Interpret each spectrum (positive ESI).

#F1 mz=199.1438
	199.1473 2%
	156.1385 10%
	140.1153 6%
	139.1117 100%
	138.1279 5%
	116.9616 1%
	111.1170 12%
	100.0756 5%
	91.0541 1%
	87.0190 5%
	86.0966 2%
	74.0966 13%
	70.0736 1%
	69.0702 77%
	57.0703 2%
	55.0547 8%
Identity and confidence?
The ion is C10H19N2O2+. Confidence 1.00. Observed at 253 s.
Peak assignments: 156.1385 C9H18NO+ (loss of HNCO) | 139.1117 C9H15O+ (loss of CH4N2O) | 138.1279 C9H16N+ (loss of CH3NO2) | 111.1170 C8H15+ (loss of C2H4N2O2) | 100.0756 C5H10NO+ (loss of C5H9NO) | 87.0190 C2H3N2O2+ | 74.0966 C4H12N+ | 69.0702 C5H9+ | 55.0547 C4H7+

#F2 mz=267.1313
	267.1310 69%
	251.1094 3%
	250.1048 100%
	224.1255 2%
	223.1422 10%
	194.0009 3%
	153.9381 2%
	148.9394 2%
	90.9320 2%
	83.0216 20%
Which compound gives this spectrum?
Ion C11H20N2NaO4+, likely [M+Na]+ of C11H20N2O4; structure open. Confidence 0.98. Observed at 254 s.
Ranked candidates for C11H20N2O4 [M+Na]+: 0.25 2-(carbamoylcarbamoyl)-2-ethyl-3-methylhexanoic acid, CCCC(C)C(CC)(C(=O)O)C(=O)NC(N)=O | 0.75 not listed
Peak assignments: 267.1310 C11H20N2NaO4+ precursor | 250.1048 C11H17NNaO4+ (loss of NH3) | 223.1422 C10H20N2NaO2+ (loss of CO2)

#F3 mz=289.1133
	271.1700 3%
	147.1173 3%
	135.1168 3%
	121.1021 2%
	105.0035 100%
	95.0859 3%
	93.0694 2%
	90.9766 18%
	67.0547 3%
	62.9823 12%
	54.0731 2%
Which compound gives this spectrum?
Unassigned. Observed at 254 s.

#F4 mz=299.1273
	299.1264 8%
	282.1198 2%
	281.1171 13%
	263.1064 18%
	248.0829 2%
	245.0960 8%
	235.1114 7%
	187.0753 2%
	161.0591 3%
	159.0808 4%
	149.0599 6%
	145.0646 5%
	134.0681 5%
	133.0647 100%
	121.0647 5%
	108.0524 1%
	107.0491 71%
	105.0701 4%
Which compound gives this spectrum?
Enterolactone, C18H18O4, [M+H]+, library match (level 2). SMILES O=C1OCC(Cc2cccc(O)c2)C1Cc1cccc(O)c1. (Lignans, neolignans and related compounds / Furanoid lignans). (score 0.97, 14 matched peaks). Observed at 255 s.
Peak assignments: 299.1264 C18H19O4+ precursor | 281.1171 C18H17O3+ (loss of H2O) | 263.1064 C18H15O2+ (loss of 2 H2O) | 245.0960 C18H13O+ (loss of 3 H2O) | 235.1114 C17H15O+ (loss of CH2O2 + H2O) | 187.0753 C12H11O2+ | 161.0591 C10H9O2+ | 159.0808 C11H11O+ | 149.0599 C9H9O2+ | 145.0646 C10H9O+ | 133.0647 C9H9O+ | 121.0647 C8H9O+ | 107.0491 C7H7O+ (piece *Cc1cccc(O)c1) | 105.0701 C8H9+

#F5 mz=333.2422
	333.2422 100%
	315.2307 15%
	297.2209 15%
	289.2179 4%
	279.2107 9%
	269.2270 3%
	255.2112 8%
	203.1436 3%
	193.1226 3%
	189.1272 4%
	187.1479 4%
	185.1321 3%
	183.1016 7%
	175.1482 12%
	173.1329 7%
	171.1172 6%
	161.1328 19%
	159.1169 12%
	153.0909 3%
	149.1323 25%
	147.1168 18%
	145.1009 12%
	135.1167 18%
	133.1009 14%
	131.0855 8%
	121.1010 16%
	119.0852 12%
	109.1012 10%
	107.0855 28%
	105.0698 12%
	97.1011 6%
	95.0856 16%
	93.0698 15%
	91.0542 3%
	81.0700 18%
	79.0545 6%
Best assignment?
Ion C21H33O3+, likely [M+H]+ of C21H32O3; structure open. Likely class: Steroids and steroid derivatives. Confidence 0.92. Observed at 255 s.
Ranked candidates for C21H32O3 [M+H]+: 0.10 CC12CCC3C(CCC4CC(O)CCC43C)C1CC=C2C(=O)CO (in silico) | 0.07 Alfaxalone, CC(=O)C1CCC2C3CCC4CC(O)CCC4(C)C3C(=O)CC12C | 0.06 CC(=O)C1=CC(O)C2C3CCC4CC(O)CCC4(C)C3CCC12C | 0.04 CC(=O)C1CC2C3CCC4CC(O)CCC4(C)C3CCC2(C)C1=O | 0.03 CC(=O)C12OC1CC1C3CCC4CC(O)CCC4(C)C3CCC12C | 0.70 not listed
Peak assignments: 333.2422 C21H33O3+ precursor | 315.2307 C21H31O2+ (loss of H2O) | 297.2209 C21H29O+ (loss of 2 H2O) | 279.2107 C21H27+ (loss of 3 H2O) | 269.2270 C20H29+ (loss of CH2O2 + H2O) | 255.2112 C19H27+ (loss of C2H6O3) | 203.1436 C14H19O+ | 193.1226 C12H17O2+ | 189.1272 C13H17O+ | 187.1479 C14H19+ | 185.1321 C14H17+ | 183.1016 C10H15O3+ | 175.1482 C13H19+ | 173.1329 C13H17+ | 171.1172 C13H15+ | 161.1328 C12H17+ | 159.1169 C12H15+ | 153.0909 C9H13O2+ | 149.1323 C11H17+ | 147.1168 C11H15+ | 145.1009 C11H13+ | 135.1167 C10H15+ | 133.1009 C10H13+ | 131.0855 C10H11+ | 121.1010 C9H13+ | 119.0852 C9H11+ | 109.1012 C8H13+ | 107.0855 C8H11+ | 105.0698 C8H9+ | 97.1011 C7H13+ | 95.0856 C7H11+ | 93.0698 C7H9+ | 91.0542 C7H7+ | 81.0700 C6H9+ | 79.0545 C6H7+

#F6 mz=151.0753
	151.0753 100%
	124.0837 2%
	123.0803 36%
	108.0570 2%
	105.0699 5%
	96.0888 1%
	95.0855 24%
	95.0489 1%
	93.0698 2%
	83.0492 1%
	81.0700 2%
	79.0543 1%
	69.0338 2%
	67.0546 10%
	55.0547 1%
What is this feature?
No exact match. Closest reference: 4-Methylcatechol, Cc1ccc(O)c(O)c1 ([M+H]+ 125.0597), shifted by +26.0157 (+C2H2). So [M+H]+ of C9H10O2. Reads as C2H2 more (two carbons and a double bond). Treat the relationship as a lead only. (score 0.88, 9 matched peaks). Observed at 255 s.
Peak assignments: 151.0753 C9H11O2+ precursor | 123.0803 C8H11O+ (loss of CO) | 105.0699 C8H9+ (loss of CH2O2) | 95.0855 C7H11+ (loss of C2O2) | 95.0489 C6H7O+ (loss of C3H4O) | 93.0698 C7H9+ (loss of C2H2O2) | 83.0492 C5H7O+ (loss of C4H4O) | 81.0700 C6H9+ (loss of C3H2O2) | 79.0543 C6H7+ (loss of C3H4O2) | 69.0338 C4H5O+ (loss of C5H6O) | 67.0546 C5H7+ (loss of C4H4O2) | 55.0547 C4H7+ (loss of C5H4O2)

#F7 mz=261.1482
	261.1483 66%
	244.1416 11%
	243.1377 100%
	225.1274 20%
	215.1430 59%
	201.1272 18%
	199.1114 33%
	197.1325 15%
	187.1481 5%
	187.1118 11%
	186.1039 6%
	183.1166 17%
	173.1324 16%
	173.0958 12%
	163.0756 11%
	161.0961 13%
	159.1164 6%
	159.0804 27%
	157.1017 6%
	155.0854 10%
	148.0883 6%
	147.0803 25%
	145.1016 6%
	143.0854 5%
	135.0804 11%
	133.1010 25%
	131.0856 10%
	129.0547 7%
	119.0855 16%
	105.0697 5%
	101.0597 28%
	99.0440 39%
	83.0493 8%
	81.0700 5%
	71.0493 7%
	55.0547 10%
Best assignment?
Ion C16H21O3+, likely [M+H]+ of C16H20O3; structure open. Confidence 0.81. Observed at 256 s.
Ranked candidates: 0.07 CC(O)C=CC1C=CC(=O)C1=CCCCCCC(=O)O as [M+H-H2O]+ | 0.05 CC=CCC1C=CC(=O)C1=CCC1CCCC(=O)O1 as [M+H]+ | 0.88 not listed
Peak assignments: 261.1483 C16H21O3+ precursor | 243.1377 C16H19O2+ (loss of H2O) | 225.1274 C16H17O+ (loss of 2 H2O) | 215.1430 C15H19O+ (loss of CH2O2) | 201.1272 C14H17O+ (loss of C2H4O2) | 199.1114 C14H15O+ (loss of C2H6O2) | 197.1325 C15H17+ (loss of CH2O2 + H2O) | 187.1481 C14H19+ (loss of C2H2O3) | 187.1118 C13H15O+ (loss of C3H6O2) | 183.1166 C14H15+ (loss of C2H6O3) | 173.1324 C13H17+ (loss of C3H4O3) | 173.0958 C12H13O+ (loss of C4H8O2) | 163.0756 C10H11O2+ (loss of C6H10O) | 161.0961 C11H13O+ | 159.1164 C12H15+ | 159.0804 C11H11O+ | 157.1017 C12H13+ | 155.0854 C12H11+ | 147.0803 C10H11O+ | 145.1016 C11H13+ | 143.0854 C11H11+ | 135.0804 C9H11O+ | 133.1010 C10H13+ | 131.0856 C10H11+ | 129.0547 C6H9O3+ | 119.0855 C9H11+ | 105.0697 C8H9+ | 101.0597 C5H9O2+ | 99.0440 C5H7O2+ | 83.0493 C5H7O+ | 81.0700 C6H9+ | 71.0493 C4H7O+ | 55.0547 C4H7+

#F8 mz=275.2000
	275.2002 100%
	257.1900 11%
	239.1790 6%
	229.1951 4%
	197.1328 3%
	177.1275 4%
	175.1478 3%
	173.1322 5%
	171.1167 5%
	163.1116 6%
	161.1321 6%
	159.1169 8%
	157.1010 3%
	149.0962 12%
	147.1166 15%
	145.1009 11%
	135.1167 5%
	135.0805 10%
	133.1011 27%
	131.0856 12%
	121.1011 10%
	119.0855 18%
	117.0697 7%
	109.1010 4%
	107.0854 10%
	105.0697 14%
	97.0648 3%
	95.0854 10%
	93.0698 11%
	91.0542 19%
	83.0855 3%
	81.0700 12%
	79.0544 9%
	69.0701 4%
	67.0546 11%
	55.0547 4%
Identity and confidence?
The ion is C18H27O2+. Likely class: Fatty Acyls. Confidence 1.00. Observed at 257 s.
Peak assignments: 275.2002 C18H27O2+ precursor | 257.1900 C18H25O+ (loss of H2O) | 239.1790 C18H23+ (loss of 2 H2O) | 229.1951 C17H25+ (loss of CH2O2) | 197.1328 C15H17+ (loss of C3H10O2) | 177.1275 C12H17O+ (loss of C6H10O) | 175.1478 C13H19+ | 173.1322 C13H17+ | 171.1167 C13H15+ | 163.1116 C11H15O+ | 161.1321 C12H17+ | 159.1169 C12H15+ | 157.1010 C12H13+ | 149.0962 C10H13O+ | 147.1166 C11H15+ | 145.1009 C11H13+ | 135.1167 C10H15+ | 135.0805 C9H11O+ | 133.1011 C10H13+ | 131.0856 C10H11+ | 121.1011 C9H13+ | 119.0855 C9H11+ | 117.0697 C9H9+ | 109.1010 C8H13+ | 107.0854 C8H11+ | 105.0697 C8H9+ | 97.0648 C6H9O+ | 95.0854 C7H11+ | 93.0698 C7H9+ | 91.0542 C7H7+ | 83.0855 C6H11+ | 81.0700 C6H9+ | 79.0544 C6H7+ | 69.0701 C5H9+ | 67.0546 C5H7+ | 55.0547 C4H7+

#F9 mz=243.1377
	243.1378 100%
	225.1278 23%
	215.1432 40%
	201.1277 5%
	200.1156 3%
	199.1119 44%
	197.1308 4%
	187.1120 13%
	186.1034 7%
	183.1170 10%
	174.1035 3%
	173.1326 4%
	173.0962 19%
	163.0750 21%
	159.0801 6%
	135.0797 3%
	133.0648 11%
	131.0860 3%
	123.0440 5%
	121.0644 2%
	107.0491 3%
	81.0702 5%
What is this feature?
The ion is C16H19O2+. Confidence 1.00. Observed at 258 s.
Peak assignments: 243.1378 C16H19O2+ precursor | 225.1278 C16H17O+ (loss of H2O) | 215.1432 C15H19O+ (loss of CO) | 201.1277 C14H17O+ (loss of C2H2O) | 199.1119 C14H15O+ (loss of C2H4O) | 187.1120 C13H15O+ (loss of C3H4O) | 186.1034 C13H14O+• | 183.1170 C14H15+ (loss of C2H4O2) | 173.1326 C13H17+ (loss of C3H2O2) | 173.0962 C12H13O+ (loss of C4H6O) | 163.0750 C10H11O2+ (loss of C6H8) | 159.0801 C11H11O+ (loss of C5H8O) | 135.0797 C9H11O+ | 133.0648 C9H9O+ | 131.0860 C10H11+ | 123.0440 C7H7O2+ | 121.0644 C8H9O+ | 107.0491 C7H7O+ | 81.0702 C6H9+

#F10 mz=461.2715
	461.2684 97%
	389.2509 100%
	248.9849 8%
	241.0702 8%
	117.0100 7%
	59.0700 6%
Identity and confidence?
No confident match or formula. Observed at 258 s.

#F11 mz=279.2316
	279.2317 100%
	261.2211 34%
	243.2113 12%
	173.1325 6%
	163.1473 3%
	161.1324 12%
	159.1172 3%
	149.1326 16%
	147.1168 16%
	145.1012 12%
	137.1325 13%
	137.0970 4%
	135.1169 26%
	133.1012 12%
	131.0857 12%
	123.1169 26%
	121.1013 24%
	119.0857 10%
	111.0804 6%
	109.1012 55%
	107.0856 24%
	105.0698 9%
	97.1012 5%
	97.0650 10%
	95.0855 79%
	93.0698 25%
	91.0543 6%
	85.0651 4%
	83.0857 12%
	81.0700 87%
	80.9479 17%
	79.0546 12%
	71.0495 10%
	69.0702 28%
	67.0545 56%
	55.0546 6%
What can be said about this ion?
The ion is C18H31O2+. Likely class: Fatty Acyls. Confidence 1.00. Observed at 261 s.
Peak assignments: 279.2317 C18H31O2+ precursor | 261.2211 C18H29O+ (loss of H2O) | 243.2113 C18H27+ (loss of 2 H2O) | 161.1324 C12H17+ | 149.1326 C11H17+ | 147.1168 C11H15+ | 145.1012 C11H13+ | 137.1325 C10H17+ | 137.0970 C9H13O+ | 135.1169 C10H15+ | 133.1012 C10H13+ | 131.0857 C10H11+ | 123.1169 C9H15+ | 121.1013 C9H13+ | 119.0857 C9H11+ | 111.0804 C7H11O+ | 109.1012 C8H13+ | 107.0856 C8H11+ | 105.0698 C8H9+ | 97.1012 C7H13+ | 97.0650 C6H9O+ | 95.0855 C7H11+ | 93.0698 C7H9+ | 91.0543 C7H7+ | 85.0651 C5H9O+ | 83.0857 C6H11+ | 81.0700 C6H9+ | 79.0546 C6H7+ | 71.0495 C4H7O+ | 69.0702 C5H9+ | 67.0545 C5H7+ | 55.0546 C4H7+

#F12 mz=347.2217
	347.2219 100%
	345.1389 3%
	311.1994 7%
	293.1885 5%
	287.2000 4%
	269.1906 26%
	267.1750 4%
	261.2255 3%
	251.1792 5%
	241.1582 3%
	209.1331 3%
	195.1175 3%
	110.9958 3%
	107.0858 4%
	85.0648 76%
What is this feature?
Ion C21H31O4+, likely [M+H]+ of C21H30O4; structure open. Likely class: Steroids and steroid derivatives. Confidence 0.96. Observed at 262 s.
Ranked candidates for C21H30O4 [M+H]+: 0.11 CC(=O)C1CCC2C3=CC(=O)C4CC(O)CCC4(C)C3C(O)CC12C | 0.06 CC(=O)C1CCC2C3=CC(=O)C4CC(O)C(O)CC4(C)C3CCC12C | 0.05 CC(=O)C1CCC2C3C(=O)C=C4CC(O)CCC4(C)C3C(O)CC12C | 0.04 CC(=O)C1CCC2C3CC(O)C4=CC(=O)CC(O)C4(C)C3CCC12C | 0.74 not listed
Peak assignments: 347.2219 C21H31O4+ precursor | 311.1994 C21H27O2+ (loss of 2 H2O) | 287.2000 C19H27O2+ (loss of C2H4O2) | 269.1906 C19H25O+ (loss of C2H6O3) | 267.1750 C19H23O+ (loss of C2H8O3) | 251.1792 C19H23+ (loss of C2H8O4) | 241.1582 C17H21O+ | 107.0858 C8H11+ | 85.0648 C5H9O+

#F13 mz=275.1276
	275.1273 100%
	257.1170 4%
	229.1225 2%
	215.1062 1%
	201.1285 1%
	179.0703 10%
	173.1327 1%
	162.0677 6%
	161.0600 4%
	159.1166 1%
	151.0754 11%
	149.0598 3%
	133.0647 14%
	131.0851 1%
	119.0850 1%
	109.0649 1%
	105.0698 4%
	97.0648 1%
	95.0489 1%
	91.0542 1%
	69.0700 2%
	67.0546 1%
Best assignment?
The ion is C16H19O4+. Confidence 0.99. Observed at 266 s.
Peak assignments: 275.1273 C16H19O4+ precursor | 257.1170 C16H17O3+ (loss of H2O) | 229.1225 C15H17O2+ (loss of CH2O2) | 215.1062 C14H15O2+ (loss of C2H4O2) | 179.0703 C10H11O3+ (loss of C6H8O) | 162.0677 C10H10O2+• | 161.0600 C10H9O2+ | 159.1166 C12H15+ | 151.0754 C9H11O2+ | 149.0598 C9H9O2+ | 133.0647 C9H9O+ | 109.0649 C7H9O+ | 105.0698 C8H9+ | 97.0648 C6H9O+ | 95.0489 C6H7O+ | 91.0542 C7H7+ | 69.0700 C5H9+

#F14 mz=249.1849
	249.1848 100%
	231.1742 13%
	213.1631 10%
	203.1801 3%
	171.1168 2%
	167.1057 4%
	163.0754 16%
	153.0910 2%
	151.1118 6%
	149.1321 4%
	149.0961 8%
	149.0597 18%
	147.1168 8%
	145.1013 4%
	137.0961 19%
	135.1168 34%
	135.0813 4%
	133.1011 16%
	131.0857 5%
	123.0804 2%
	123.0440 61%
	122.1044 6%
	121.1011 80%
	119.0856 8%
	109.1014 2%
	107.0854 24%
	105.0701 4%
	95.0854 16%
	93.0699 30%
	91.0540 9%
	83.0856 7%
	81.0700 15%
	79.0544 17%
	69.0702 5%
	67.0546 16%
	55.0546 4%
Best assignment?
The ion is C16H25O2+. Confidence 1.00. Observed at 267 s.
Peak assignments: 249.1848 C16H25O2+ precursor | 231.1742 C16H23O+ (loss of H2O) | 213.1631 C16H21+ (loss of 2 H2O) | 167.1057 C10H15O2+ (loss of C6H10) | 163.0754 C10H11O2+ (loss of C6H14) | 151.1118 C10H15O+ (loss of C6H10O) | 149.1321 C11H17+ | 149.0961 C10H13O+ | 149.0597 C9H9O2+ | 147.1168 C11H15+ | 145.1013 C11H13+ | 137.0961 C9H13O+ | 135.1168 C10H15+ | 135.0813 C9H11O+ | 133.1011 C10H13+ | 131.0857 C10H11+ | 123.0440 C7H7O2+ | 121.1011 C9H13+ | 119.0856 C9H11+ | 107.0854 C8H11+ | 105.0701 C8H9+ | 95.0854 C7H11+ | 93.0699 C7H9+ | 91.0540 C7H7+ | 83.0856 C6H11+ | 81.0700 C6H9+ | 79.0544 C6H7+ | 69.0702 C5H9+ | 67.0546 C5H7+ | 55.0546 C4H7+

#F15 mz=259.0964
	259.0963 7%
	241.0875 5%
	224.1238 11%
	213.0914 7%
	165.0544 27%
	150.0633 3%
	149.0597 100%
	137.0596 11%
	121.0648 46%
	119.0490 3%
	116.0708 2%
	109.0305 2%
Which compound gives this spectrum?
Best structure, with high confidence: O-Desmethylangolensin, CC(C(=O)c1ccc(O)cc1O)c1ccc(O)cc1 (C15H14O4, [M+H]+). Likely class: Stilbenes. Confidence 0.97. Observed at 267 s.
Ranked candidates for C15H14O4 [M+H]+: 0.97 O-Desmethylangolensin, CC(C(=O)c1ccc(O)cc1O)c1ccc(O)cc1 | 0.03 not listed
Peak assignments: 259.0963 C15H15O4+ precursor | 213.0914 C14H13O2+ (loss of CH2O2) | 165.0544 C9H9O3+ (piece *C(C)C(=O)c1ccc(O)cc1O) | 149.0597 C9H9O2+ (piece *C(=O)C(C)c1ccc(O)cc1) | 137.0596 C8H9O2+ | 121.0648 C8H9O+ (piece *C(C)c1ccc(O)cc1)

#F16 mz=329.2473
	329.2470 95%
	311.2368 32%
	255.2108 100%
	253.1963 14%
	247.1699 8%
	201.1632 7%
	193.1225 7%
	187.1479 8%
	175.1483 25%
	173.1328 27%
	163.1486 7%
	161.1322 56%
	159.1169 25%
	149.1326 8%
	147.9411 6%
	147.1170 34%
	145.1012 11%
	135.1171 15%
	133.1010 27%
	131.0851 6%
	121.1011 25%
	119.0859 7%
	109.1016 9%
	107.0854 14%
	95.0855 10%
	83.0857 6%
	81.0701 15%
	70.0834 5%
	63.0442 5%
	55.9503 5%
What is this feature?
The ion is C22H33O2+. Likely class: Steroids and steroid derivatives. Confidence 1.00. Observed at 269 s.
Peak assignments: 329.2470 C22H33O2+ precursor | 311.2368 C22H31O+ (loss of H2O) | 255.2108 C19H27+ (loss of C3H6O2) | 247.1699 C16H23O2+ (loss of C6H10) | 201.1632 C15H21+ | 193.1225 C12H17O2+ | 187.1479 C14H19+ | 175.1483 C13H19+ | 173.1328 C13H17+ | 163.1486 C12H19+ | 161.1322 C12H17+ | 159.1169 C12H15+ | 149.1326 C11H17+ | 147.1170 C11H15+ | 145.1012 C11H13+ | 135.1171 C10H15+ | 133.1010 C10H13+ | 131.0851 C10H11+ | 121.1011 C9H13+ | 119.0859 C9H11+ | 109.1016 C8H13+ | 107.0854 C8H11+ | 95.0855 C7H11+ | 83.0857 C6H11+ | 81.0701 C6H9+ | 63.0442 C2H7O2+

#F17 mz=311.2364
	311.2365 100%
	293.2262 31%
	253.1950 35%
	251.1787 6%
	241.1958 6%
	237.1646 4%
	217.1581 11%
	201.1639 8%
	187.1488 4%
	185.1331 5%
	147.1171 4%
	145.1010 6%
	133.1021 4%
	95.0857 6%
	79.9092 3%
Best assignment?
The ion is C22H31O+. Confidence 0.99. Observed at 270 s.
Peak assignments: 311.2365 C22H31O+ precursor | 293.2262 C22H29+ (loss of H2O) | 253.1950 C19H25+ (loss of C3H6O) | 251.1787 C19H23+ (loss of C3H8O) | 241.1958 C18H25+ (loss of C4H6O) | 237.1646 C18H21+ (loss of C4H10O) | 217.1581 C15H21O+ (loss of C7H10) | 201.1639 C15H21+ | 187.1488 C14H19+ | 185.1331 C14H17+ | 147.1171 C11H15+ | 145.1010 C11H13+ | 133.1021 C10H13+ | 95.0857 C7H11+

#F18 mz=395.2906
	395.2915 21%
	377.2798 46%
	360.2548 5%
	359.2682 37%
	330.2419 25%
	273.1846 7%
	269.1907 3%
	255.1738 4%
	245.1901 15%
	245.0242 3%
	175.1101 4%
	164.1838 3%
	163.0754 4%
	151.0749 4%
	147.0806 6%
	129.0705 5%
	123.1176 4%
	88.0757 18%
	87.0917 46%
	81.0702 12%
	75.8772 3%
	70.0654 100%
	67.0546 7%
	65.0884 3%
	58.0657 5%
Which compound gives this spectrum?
Ion C22H39N2O4+, likely [M+H]+ of C22H38N2O4; structure open. Confidence 0.83. Observed at 270 s.
Peak assignments: 395.2915 C22H39N2O4+ precursor | 377.2798 C22H37N2O3+ (loss of H2O) | 359.2682 C22H35N2O2+ (loss of 2 H2O) | 330.2419 C21H32NO2+ (loss of CH7NO2) | 245.1901 C17H25O+ | 163.0754 C10H11O2+ | 147.0806 C10H11O+ | 129.0705 C10H9+ | 88.0757 C4H10NO+ | 87.0917 C4H11N2+ | 81.0702 C6H9+ | 70.0654 C4H8N+ | 67.0546 C5H7+ | 58.0657 C3H8N+

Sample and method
Organism or sample type: Rattus norvegicus
Acquired on: Q Exactive
Material: cecum
Setting: site NY
Extract: 50% MeOH
Method: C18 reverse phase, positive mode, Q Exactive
Study: CMI - SEED - Cecum Metabolomics
